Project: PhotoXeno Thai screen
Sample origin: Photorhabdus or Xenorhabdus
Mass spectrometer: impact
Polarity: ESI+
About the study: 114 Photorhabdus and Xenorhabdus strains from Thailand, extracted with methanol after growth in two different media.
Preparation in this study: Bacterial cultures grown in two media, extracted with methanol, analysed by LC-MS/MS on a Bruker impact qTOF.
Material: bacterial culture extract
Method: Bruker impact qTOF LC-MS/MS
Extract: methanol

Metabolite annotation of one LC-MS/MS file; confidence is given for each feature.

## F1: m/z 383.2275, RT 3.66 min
102.0537; 0.035
110.0704; 0.074 [C5H8N3+]
116.0700; 0.032
120.0803; 0.043
127.0855; 0.566 [C6H11N2O+]
128.0888; 0.034
129.1005; 0.047 [C6H13N2O+]
155.0808; 0.684 [C7H11N2O2+]
156.0823; 0.038
183.1492; 0.045 [C10H19N2O+]
195.1488; 0.071 [C11H19N2O+]
229.1546; 1.000
230.1578; 0.111
240.1698; 0.031
244.1659; 0.055
286.1760; 0.306 [C13H24N3O4+ (loss of C5H7NO)]
287.1784; 0.046
383.2290; 0.119 [C18H31N4O5+ (precursor)]
Which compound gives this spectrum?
Likely formula C18H30N4O5 ([M+H]+, ion C18H31N4O5+). Class: Polypeptides.
Structure candidates for C18H30N4O5 [M+H]+, most likely first: CCC(C)C(NC(=O)C1CCCN1C(=O)CNC(=O)C1CCCN1)C(=O)O (in silico) (9%); CC(C)CC(NC(=O)C1CCCN1C(=O)CNC(=O)C1CCCN1)C(=O)O (in silico) (5%); something else (86%)

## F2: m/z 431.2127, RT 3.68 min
110.0695; 0.073 [C5H8N3+]
115.0487; 0.075 [C4H7N2O2+]
116.0696; 1.000 [C5H10NO2+]
130.0496; 0.079 [C5H8NO3+]
147.0764; 0.174 [C5H11N2O3+]
155.1169; 0.117 [C8H15N2O+]
157.0603; 0.231 [C6H9N2O3+]
169.1342; 0.159 [C9H17N2O+]
175.0713; 0.217 [C6H11N2O4+]
183.1119; 0.071 [C9H15N2O2+]
197.1286; 0.337 [C10H17N2O2+]
203.0666; 0.301 [C7H11N2O5+]
205.0812; 0.062 [C7H13N2O5+]
215.1388; 0.107 [C10H19N2O3+]
229.1554; 0.104
244.1291; 0.339
245.1329; 0.062
316.1494; 0.077 [C13H22N3O6+]
Identity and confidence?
Likely formula C18H30N4O8 ([M+H]+, ion C18H31N4O8+).

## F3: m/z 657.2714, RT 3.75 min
116.0701; 0.059 [C5H10NO2+]
132.1010; 0.064 [C6H14NO2+]
157.0969; 0.227 [C7H13N2O2+]
167.0809; 0.031
185.0924; 0.239 [C8H13N2O3+]
213.1236; 0.027
227.0672; 0.030
227.1030; 0.055
235.0928; 0.138
244.1292; 0.043
300.1553; 0.039
314.1346; 0.094
332.1451; 1.000
333.1488; 0.140
344.1819; 0.026
360.1906; 0.053
411.1906; 0.026
524.2726; 0.026
Best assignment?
Likely formula C27H40N6O13 ([M+H]+, ion C27H41N6O13+). Class: Peptidomimetics.
Structure candidates for C27H40N6O13 [M+H]+, most likely first: CC(C)C(NC(=O)C(CC(=O)O)NC(=O)C1CCC(=O)N1)C(=O)N1CCCC1C(=O)NC(CO)C(=O)NC(CCC(=O)O)C(=O)O (in silico) (22%); something else (78%)

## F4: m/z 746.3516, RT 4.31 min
129.1012; 0.076 [C6H13N2O+]
147.1119; 0.098 [C6H15N2O2+]
167.0819; 0.055 [C8H11N2O2+]
217.1335; 0.451
218.1371; 0.056
226.1549; 0.122 [C11H20N3O2+]
244.1656; 0.708
245.1292; 0.081
245.1691; 0.083
259.0750; 0.150
284.1242; 0.058
292.1299; 0.061
397.2072; 0.071
475.2007; 0.078
488.2861; 0.085
682.3552; 0.235
683.3583; 0.100
746.3514; 1.000 [C35H52N7O9S+ (precursor)]
Identity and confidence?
Likely formula C35H51N7O9S ([M+H]+, ion C35H52N7O9S+). Class: Polypeptides.
Structure candidates for C35H51N7O9S [M+H]+, most likely first: CS(=O)CCC(NC(=O)C1CCC(=O)N1)C(=O)N1CCCC1C(=O)NC(Cc1ccccc1)C(=O)N1CCCC1C(=O)NC(CCCCN)C(=O)O (in silico) (20%); something else (80%)

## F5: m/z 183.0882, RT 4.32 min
115.0532; 0.674 [C9H7+ (loss of C3H4N2)]
116.0561; 0.053
129.0691; 0.017
140.0484; 0.031 [C10H6N+ (loss of C2H5N)]
141.0563; 0.035
142.0646; 0.091 [C10H8N+ (loss of C2H3N)]
154.0643; 0.014
167.0602; 0.019
168.0686; 0.102
181.0765; 0.024
183.0915; 1.000 [C12H11N2+ (precursor)]
Identity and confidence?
C12H10N2, seen as [M+H]+; assigned to Harman, Cc1nccc2c1[nH]c1ccccc12. Class: Harmala alkaloids.
Structure candidates for C12H10N2 [M+H]+, most likely first: Harman, Cc1nccc2c1[nH]c1ccccc12 (93%); something else (7%)

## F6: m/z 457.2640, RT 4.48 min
102.0533; 0.155 [C4H8NO2+]
116.0697; 0.095 [C5H10NO2+]
132.1012; 0.178 [C6H14NO2+]
140.1427; 0.100 [C9H18N+]
169.1337; 0.510 [C9H17N2O+]
181.0972; 1.000 [C9H13N2O2+]
183.1481; 0.098 [C10H19N2O+]
197.1280; 0.278 [C10H17N2O2+]
199.1075; 0.519 [C9H15N2O3+]
209.0921; 0.781 [C10H13N2O3+]
215.1392; 0.163
227.1027; 0.262
229.1540; 0.096 [C11H21N2O3+]
231.1702; 0.588
247.1115; 0.110 [C18H15O+]
280.1651; 0.318
328.2240; 0.181
457.2657; 0.194 [C21H37N4O7+ (precursor)]
Identity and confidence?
Likely formula C21H36N4O7 ([M+H]+, ion C21H37N4O7+). Class: Polypeptides.
Structure candidates for C21H36N4O7 [M+H]+, most likely first: CC(C)CC(NC(=O)C(NC(=O)C1CCCN1C(=O)C(N)CCC(=O)O)C(C)C)C(=O)O (in silico) (7%); CCC(C)C(NC(=O)C(NC(=O)C1CCCN1C(=O)C(N)CCC(=O)O)C(C)C)C(=O)O (in silico) (4%); something else (89%)

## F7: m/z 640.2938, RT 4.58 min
102.0539; 0.176 [C4H8NO2+]
185.1648; 0.641 [C10H21N2O+]
201.1233; 0.308
213.1597; 0.534 [C11H21N2O2+]
217.1186; 0.129
229.1181; 0.188
266.1497; 0.250
312.1556; 1.000
313.1592; 0.150
314.1711; 0.250
315.1741; 0.195
330.1660; 0.456
342.2027; 0.159
411.2243; 0.136
428.1427; 0.317 [C14H27N3O10P+]
429.2345; 0.113
542.3185; 0.299 [C25H44N5O8+ (loss of H3PO4)]
640.2941; 0.469 [C25H47N5O12P+ (precursor)]
Which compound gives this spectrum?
Likely formula C25H46N5O12P ([M+H]+, ion C25H47N5O12P+).

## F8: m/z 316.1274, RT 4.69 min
102.0537; 0.340 [C4H8NO2+]
110.0703; 0.338 [C5H8N3+]
116.0698; 0.412 [C5H10NO2+]
120.0647; 0.193 [C4H10NO3+]
130.0641; 0.812 [C9H8N+]
132.0790; 0.389 [C9H10N+]
144.0804; 0.264 [C10H10N+]
146.0591; 0.536 [C9H8NO+]
159.0921; 0.362 [C10H11N2+]
170.0612; 0.205
181.0972; 0.647 [C9H13N2O2+]
183.1489; 0.205
188.0703; 1.000 [C11H10NO2+]
199.1076; 0.299
209.0910; 0.272 [C10H13N2O3+]
211.1438; 0.197
217.1181; 0.326
270.1236; 0.185 [C15H16N3O2+ (loss of CH2O2)]
Annotation?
Likely formula C16H17N3O4 ([M+H]+, ion C16H18N3O4+). Class: Carboxylic acids and derivatives.
Structure candidates, most likely first: Golotimod, NC(CCC(=O)NC(Cc1c[nH]c2ccccc12)C(=O)O)C(=O)O as [M+H-H2O]+ (10%); PyroGlu-Trp, O=C1CCC(C(=O)NC(Cc2c[nH]c3ccccc23)C(=O)O)N1 as [M+H]+ (9%); something else (81%)

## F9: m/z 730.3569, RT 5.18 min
101.1059; 0.022
129.1013; 0.072 [C6H13N2O+]
130.0857; 0.019
147.1123; 0.091 [C6H15N2O2+]
167.0813; 0.023
217.1333; 0.200
218.1370; 0.024
226.1550; 0.123 [C11H20N3O2+]
244.1656; 0.850
245.1281; 0.033
245.1687; 0.101
340.1325; 0.125
341.1358; 0.022
391.2339; 0.029
459.2060; 0.027
487.2015; 0.019
488.2865; 0.070
730.3574; 1.000 [C35H52N7O8S+ (precursor)]
Which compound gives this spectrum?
Likely formula C35H51N7O8S ([M+H]+, ion C35H52N7O8S+).
Structure candidates for C35H51N7O8S [M+H]+, most likely first: CSCCC(NC(=O)C1CCC(=O)N1)C(=O)N1CCCC1C(=O)NC(Cc1ccccc1)C(=O)N1CCCC1C(=O)NC(CCCCN)C(=O)O (in silico) (23%); something else (77%)

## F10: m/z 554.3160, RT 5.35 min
126.0542; 0.029
195.1127; 0.023
200.1393; 0.083 [C9H18N3O2+]
201.1236; 0.032
228.1345; 0.029
229.1546; 0.453 [C11H21N2O3+]
230.1580; 0.049
326.2073; 1.000
327.2108; 0.167
328.2133; 0.021
360.1917; 0.022
Identity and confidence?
Likely formula C26H43N5O8 ([M+H]+, ion C26H44N5O8+). Class: Polypeptides.
Structure candidates for C26H43N5O8 [M+H]+, most likely first: CCC(C)C(NC(=O)C1CCCN1C(=O)C1CCCN1C(=O)C(NC(=O)C(N)CC(=O)O)C(C)CC)C(=O)O (in silico) (8%); CCC(C)C(NC(=O)C(N)CC(=O)O)C(=O)N1CCCC1C(=O)N1CCCC1C(=O)NC(CC(C)C)C(=O)O (in silico) (3%); something else (89%)

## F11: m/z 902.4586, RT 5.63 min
120.0794; 0.159
167.0814; 0.063 [C8H11N2O2+]
184.1077; 0.074 [C8H14N3O2+]
212.1030; 0.422
213.1062; 0.044
229.1547; 1.000
230.1574; 0.141
332.1235; 0.109
343.1968; 0.066
350.1346; 0.207
351.1368; 0.043
435.2224; 0.102
440.2500; 0.700
441.2543; 0.140
447.1872; 0.046
463.2182; 0.062
674.3129; 0.075
902.4537; 0.466 [C42H64N9O13+ (precursor)]
What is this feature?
Likely formula C42H63N9O13 ([M+H]+, ion C42H64N9O13+). Class: Peptidomimetics.
Structure candidates for C42H63N9O13 [M+H]+, most likely first: CCC(C)C(NC(=O)C1CCCN1C(=O)C(CC(N)=O)NC(=O)C1CCCN1C(=O)C(NC(=O)C(CC(=O)O)NC(=O)C(CO)NC(=O)C(N)Cc1ccccc1)C(C)CC)C(=O)O (14%); something else (86%)

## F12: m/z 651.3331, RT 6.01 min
167.0815; 0.078 [C8H11N2O2+]
183.1491; 0.029
184.1073; 0.088 [C8H14N3O2+]
195.0769; 0.060 [C9H11N2O3+]
211.1429; 0.026
212.1028; 0.485 [C9H14N3O3+]
213.1060; 0.048
229.1544; 1.000 [C11H21N2O3+]
230.1580; 0.116
264.1352; 0.026
309.1457; 0.097
326.1721; 0.027
326.2074; 0.072
343.1978; 0.043
423.1874; 0.026
423.2229; 0.047
440.2500; 0.404
441.2537; 0.075
What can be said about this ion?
Likely formula C30H46N6O10 ([M+H]+, ion C30H47N6O10+).

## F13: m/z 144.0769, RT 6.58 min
103.0529; 0.134 [C8H7+ (loss of C2H3N)]
104.0504; 0.095 [C7H6N+ (loss of C3H4)]
105.0434; 0.037
105.0693; 0.048 [C8H9+ (loss of C2HN)]
115.0537; 1.000 [C9H7+ (loss of CH3N)]
116.0601; 0.147
117.0578; 0.425
117.0672; 0.377
118.0590; 0.062
118.9329; 0.039
127.0527; 0.149 [C10H7+ (loss of NH3)]
128.0486; 0.259 [C9H6N+ (loss of CH4)]
129.0422; 0.037
129.0552; 0.106
133.9592; 0.039
134.9191; 0.041
142.0641; 0.131
144.0805; 0.526 [C10H10N+ (precursor)]
Which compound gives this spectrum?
Composition C10H10N+; not identified further.

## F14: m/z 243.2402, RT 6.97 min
95.0838; 0.268 [C7H11+]
98.0606; 0.089 [C5H8NO+]
103.0530; 0.092
105.0688; 0.222 [C8H9+]
120.0791; 0.137
131.0477; 0.041
137.1313; 0.096
153.0643; 0.037
153.8917; 0.048
155.1420; 0.395 [C10H19O+ (loss of C4H12N2)]
156.1471; 0.061
168.0811; 0.050
172.1687; 0.168 [C10H22NO+ (loss of C4H9N)]
191.1538; 0.068
192.0934; 0.037
226.2158; 1.000 [C14H28NO+ (loss of NH3)]
227.2182; 0.130
243.2424; 0.148 [C14H31N2O+ (precursor)]
Identity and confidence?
Likely formula C14H30N2O ([M+H]+, ion C14H31N2O+).
Structure candidates for C14H30N2O [M+H]+, most likely first: N-(2-aminoethyl)dodecanamide, CCCCCCCCCCCC(=O)NCCN (9%); N-(4-aminobutyl)decanamide, CCCCCCCCCC(=O)NCCCCN (in silico) (4%); something else (87%)

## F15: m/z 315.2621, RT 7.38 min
95.0841; 0.175 [C7H11+]
101.9962; 0.044
102.0900; 0.055 [C5H12NO+]
109.0996; 0.055 [C8H13+]
112.0744; 0.048 [C6H10NO+]
129.1013; 0.629 [C6H13N2O+]
130.0855; 1.000 [C6H12NO2+]
131.0881; 0.063
143.1150; 0.031
147.1123; 0.363 [C6H15N2O2+]
154.0519; 0.030
160.9995; 0.037
162.9728; 0.030
197.0074; 0.033
200.1650; 0.060 [C11H22NO2+]
205.0011; 0.030
269.2570; 0.092 [C16H33N2O+ (loss of CH2O2)]
315.2628; 0.182 [C17H35N2O3+ (precursor)]
Which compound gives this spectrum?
Likely formula C17H34N2O3 ([M+H]+, ion C17H35N2O3+). Class: Carboxylic acids and derivatives.
Structure candidates for C17H34N2O3 [M+H]+, most likely first: Lys-C11:0, CCCCCCCCCCC(=O)NC(CCCCN)C(=O)O (in silico) (10%); something else (90%)

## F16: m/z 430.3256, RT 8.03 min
97.0995; 0.039
101.1061; 0.065 [C5H13N2+]
129.1014; 0.859 [C6H13N2O+]
130.0854; 1.000 [C6H12NO2+]
131.0887; 0.054
141.1019; 0.066 [C7H13N2O+]
147.1121; 0.893 [C6H15N2O2+]
148.1159; 0.060
169.0968; 0.035
186.1238; 0.128 [C8H16N3O2+]
187.1080; 0.064 [C8H15N2O3+]
204.1342; 0.433 [C8H18N3O3+]
205.1379; 0.031
209.1895; 0.125 [C14H25O+]
238.2164; 0.080 [C15H28NO+]
284.2220; 0.041 [C16H30NO3+]
412.3158; 0.072 [C22H42N3O4+ (loss of H2O)]
430.3271; 0.861 [C22H44N3O5+ (precursor)]
What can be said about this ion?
Likely formula C22H43N3O5 ([M+H]+, ion C22H44N3O5+). Class: Polypeptides.
Structure candidates for C22H43N3O5 [M+H]+, most likely first: CCCCCCCCCCCC(O)CC(=O)NCC(=O)NC(CCCCN)C(=O)O (in silico) (22%); something else (78%)

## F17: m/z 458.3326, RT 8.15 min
100.0487; 0.090 [C3H6N3O+]
112.0850; 0.080 [C5H10N3+]
113.0694; 0.055 [C5H9N2O+]
115.0854; 0.054 [C5H11N2O+]
116.0700; 0.207 [C5H10NO2+]
158.0918; 0.312 [C6H12N3O2+]
159.0933; 0.042
172.1083; 0.041
173.0938; 0.081
175.1190; 0.358 [C6H15N4O2+]
209.1894; 0.084 [C14H25O+]
215.1161; 0.082 [C13H15N2O+]
217.0813; 0.049 [C8H13N2O5+]
232.1427; 0.053 [C13H18N3O+]
235.0936; 0.047 [C13H15O4+]
238.2176; 0.071 [C15H28NO+]
284.2219; 0.042 [C16H30NO3+]
458.3325; 1.000 [C22H44N5O5+ (precursor)]
What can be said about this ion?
Likely formula C22H43N5O5 ([M+H]+, ion C22H44N5O5+). Class: Carboxylic acids and derivatives.
Structure candidates for C22H43N5O5 [M+H]+, most likely first: CCCCCCCCCCCC(O)CC(=O)NCC(=O)NC(CCCNC(=N)N)C(=O)O (in silico) (12%); CCCCCCCCCCCC(O)CC(=O)NC(=N)NCC(=O)NC(CCCN)C(=O)O (in silico) (3%); something else (85%)

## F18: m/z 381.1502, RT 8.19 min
101.0016; 0.025
123.0423; 0.018
134.0267; 0.027
134.9773; 0.036
135.0262; 0.021 [C4H7O5+]
144.0787; 0.028
164.0111; 0.018
195.0623; 0.157
196.0667; 0.066
209.0784; 0.103
210.0798; 0.026
281.1010; 0.134
294.2777; 0.018
295.1152; 0.378
296.1201; 0.086
298.1942; 0.018
303.0938; 0.019
381.1519; 1.000 [C17H26NaO8+ (precursor)]
What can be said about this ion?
Likely formula C17H26O8 ([M+Na]+, ion C17H26NaO8+).
Structure candidates for C17H26O8 [M+Na]+, most likely first: CC1CCC(=O)OC(C)CC(=O)OC(C)CC(=O)OC(C)CC(=O)O1 (in silico) (15%); CCC1CC(=O)OC(C)CC(=O)OC(C)CC(=O)OC(C)CC(=O)O1 (in silico) (5%); something else (80%)

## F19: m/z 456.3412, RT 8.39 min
95.0849; 0.080 [C7H11+]
101.1063; 0.116 [C5H13N2+]
109.1000; 0.037
129.1014; 0.887 [C6H13N2O+]
130.0853; 0.966 [C6H12NO2+]
131.0885; 0.054
141.1024; 0.051 [C7H13N2O+]
147.1121; 0.968 [C6H15N2O2+]
148.1157; 0.103
186.1235; 0.101 [C8H16N3O2+]
204.1341; 0.551 [C8H18N3O3+]
205.1368; 0.073
235.2047; 0.045 [C16H27O+]
264.2321; 0.073 [C17H30NO+]
282.2420; 0.080 [C17H32NO2+]
310.2368; 0.044 [C18H32NO3+]
438.3322; 0.086 [C24H44N3O4+ (loss of H2O)]
456.3427; 1.000 [C24H46N3O5+ (precursor)]
Best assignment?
Likely formula C24H45N3O5 ([M+H]+, ion C24H46N3O5+). Class: Carboxylic acids and derivatives.
Structure candidates for C24H45N3O5 [M+H]+, most likely first: CCCCCCC=CCCCCCC(O)CC(=O)NCC(=O)NC(CCCCN)C(=O)O (in silico) (17%); something else (83%)

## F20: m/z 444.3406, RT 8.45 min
97.0998; 0.032 [C7H13+]
101.1063; 0.074 [C5H13N2+]
129.1012; 0.577 [C6H13N2O+]
130.0855; 0.652 [C6H12NO2+]
131.0890; 0.037
141.1019; 0.066 [C7H13N2O+]
147.1120; 0.810 [C6H15N2O2+]
148.1154; 0.023
169.0970; 0.031
186.1239; 0.100
187.1081; 0.039 [C8H15N2O3+]
204.1343; 0.371 [C8H18N3O3+]
205.1393; 0.033
223.2059; 0.043 [C15H27O+]
252.2310; 0.046 [C16H30NO+]
298.2339; 0.022
426.3316; 0.055 [C23H44N3O4+ (loss of H2O)]
444.3424; 1.000 [C23H46N3O5+ (precursor)]
What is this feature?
Likely formula C23H45N3O5 ([M+H]+, ion C23H46N3O5+).
Structure candidates for C23H45N3O5 [M+H]+, most likely first: CCCCCCCCCCCCC(O)CC(=O)NCC(=O)NC(CCCCN)C(=O)O (in silico) (22%); something else (78%)

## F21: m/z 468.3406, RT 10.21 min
125.0953; 0.496 [C8H13O+]
140.1429; 0.197 [C9H18N+]
154.1584; 0.332 [C10H20N+]
185.1645; 0.274 [C10H21N2O+]
186.1486; 0.245 [C10H20NO2+]
210.1850; 1.000 [C13H24NO+]
228.1959; 0.550 [C13H26NO2+]
231.1704; 0.474
238.1795; 0.525 [C14H24NO2+]
253.2268; 0.389 [C15H29N2O+]
256.1906; 0.602 [C14H26NO3+]
281.2211; 0.145 [C16H29N2O2+]
325.2732; 0.272 [C20H37O3+]
327.2647; 0.276
355.2581; 0.164
369.2730; 0.255 [C20H37N2O4+ (loss of C5H9NO)]
440.3481; 0.911 [C24H46N3O4+ (loss of CO)]
441.3515; 0.256
Best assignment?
Neutral formula C25H45N3O5 ([M+H]+); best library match Xefoampeptide D, SMILES CCCCC1CC(=O)NC(CC(C)C)C(=O)NC(CC(C)C)C(=O)NC(C(C)(C)C)C(=O)O1. Isomers are not excluded.

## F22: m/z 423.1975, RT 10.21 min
149.0232; 0.016 [C8H5O3+]
192.9753; 0.007
195.0640; 0.044 [C10H11O4+]
209.0780; 0.007
223.0940; 0.287
224.0980; 0.029
237.1077; 0.013 [C11H18NaO4+]
241.1121; 0.008
251.1262; 0.043
252.1302; 0.010
309.1313; 0.248
310.1364; 0.033
311.1377; 0.014
323.1497; 0.010
337.1622; 0.108
338.1667; 0.032
343.1293; 0.010
423.1995; 1.000 [C20H32NaO8+ (precursor)]
Which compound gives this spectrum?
Composition C20H32NaO8+; not identified further.

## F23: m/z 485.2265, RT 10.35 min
146.9815; 0.037
185.1149; 0.254
196.9978; 0.079
341.1119; 0.781 [C14H23NaO6P+]
342.1157; 0.121
343.1315; 0.018
397.1786; 0.086
398.1811; 0.024
485.2265; 1.000 [C22H39NaO8P+ (precursor)]
What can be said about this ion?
Likely formula C22H39O8P ([M+Na]+, ion C22H39NaO8P+). Class: Organic phosphoric acids and derivatives.
Structure candidates for C22H39O8P [M+Na]+, most likely first: CCCCOCCOCCOP(=O)(OCCOCCOCCCC)Oc1ccccc1 (in silico) (21%); something else (79%)

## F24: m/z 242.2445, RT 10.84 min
95.0839; 0.028
102.0900; 0.138 [C5H12NO+]
105.0684; 0.067
116.1056; 0.060 [C6H14NO+]
158.1530; 0.034 [C9H20NO+ (loss of C6H12)]
172.1694; 1.000 [C10H22NO+ (loss of C5H10)]
173.1729; 0.125
186.1850; 0.041 [C11H24NO+ (loss of C4H8)]
242.2474; 0.939 [C15H32NO+ (precursor)]
Which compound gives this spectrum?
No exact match. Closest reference: amylamine-C14:0, CCCCCCCCCCCCCC(=O)NCCCCC ([M+H]+ 298.3104), shifted by -56.0626 (-C4H8). Ion C15H32NO+, neutral C15H31NO. Likely change: C4H8 fewer (shorter chain). The scaffold is a hypothesis.

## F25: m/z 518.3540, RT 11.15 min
154.0839; 0.032
175.0346; 0.010
273.1926; 0.013
274.1757; 0.007
292.1885; 0.075
293.1923; 0.009
306.2042; 0.007
307.2069; 0.006
359.2686; 0.030
360.2692; 0.010
387.2697; 0.005
405.2714; 0.264
406.2745; 0.063
407.2758; 0.017
419.2916; 0.026 [C24H39N2O4+ (loss of C3H10NNaO)]
420.2934; 0.007
518.3557; 1.000 [C27H49N3NaO5+ (precursor)]
What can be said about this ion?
Likely formula C27H49N3O5 ([M+Na]+, ion C27H49N3NaO5+). Class: Carboxylic acids and derivatives.

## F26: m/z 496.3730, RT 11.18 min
140.1429; 0.315 [C9H18N+]
153.1269; 0.770 [C10H17O+]
154.1580; 0.666 [C10H20N+]
185.1645; 0.309 [C10H21N2O+]
186.1485; 0.291 [C10H20NO2+]
224.2011; 0.173
231.1706; 0.536
238.2161; 1.000 [C15H28NO+]
253.2270; 0.440 [C15H29N2O+]
256.2270; 0.824 [C15H30NO2+]
266.2104; 0.496 [C16H28NO2+]
284.2215; 0.691 [C16H30NO3+]
299.2327; 0.220 [C16H31N2O3+]
355.2953; 0.433
383.2911; 0.173
397.3059; 0.219 [C22H41N2O4+ (loss of C5H9NO)]
468.3789; 0.951 [C26H50N3O4+ (loss of CO)]
469.3818; 0.273
Which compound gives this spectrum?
[M+H]+, C27H49N3O5, C1(=O)CC(CCCCCCC)OC(=O)C(C(C)C)NC(=O)C(CC(C)C)NC(=O)C(CC(C)C)N1, Xefoampeptide B [level 2] A positional isomer or stereoisomer could give the same spectrum.

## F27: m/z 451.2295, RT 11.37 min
95.0851; 0.008
97.0646; 0.007
114.0895; 0.022
129.9945; 0.007
137.0590; 0.025 [C8H9O2+]
172.0598; 0.008
223.0942; 0.156
224.0998; 0.029
225.0997; 0.007
251.1254; 0.112
252.1294; 0.009
337.1628; 0.227
338.1640; 0.040
339.1674; 0.008
361.2672; 0.009
365.1916; 0.046
366.1977; 0.013
451.2301; 1.000 [C22H36NaO8+ (precursor)]
Which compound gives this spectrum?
Likely formula C22H36O8 ([M+Na]+, ion C22H36NaO8+).

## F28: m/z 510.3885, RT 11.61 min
132.1013; 0.121 [C6H14NO2+]
153.1266; 0.592 [C10H17O+]
154.1585; 0.780 [C10H20N+]
199.1806; 0.217 [C11H23N2O+]
200.1644; 0.233 [C11H22NO2+]
238.2163; 1.000 [C15H28NO+]
239.2204; 0.135
245.1859; 0.442
256.2266; 0.544 [C15H30NO2+]
266.2112; 0.465 [C16H28NO2+]
267.2429; 0.389 [C16H31N2O+]
284.2221; 0.579 [C16H30NO3+]
295.2384; 0.151 [C17H31N2O2+]
313.2488; 0.240 [C17H33N2O3+]
369.3109; 0.385
397.3060; 0.271
482.3948; 0.824 [C27H52N3O4+ (loss of CO)]
483.3994; 0.223
Annotation?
Likely formula C28H51N3O5 ([M+H]+, ion C28H52N3O5+). Class: Peptidomimetics.
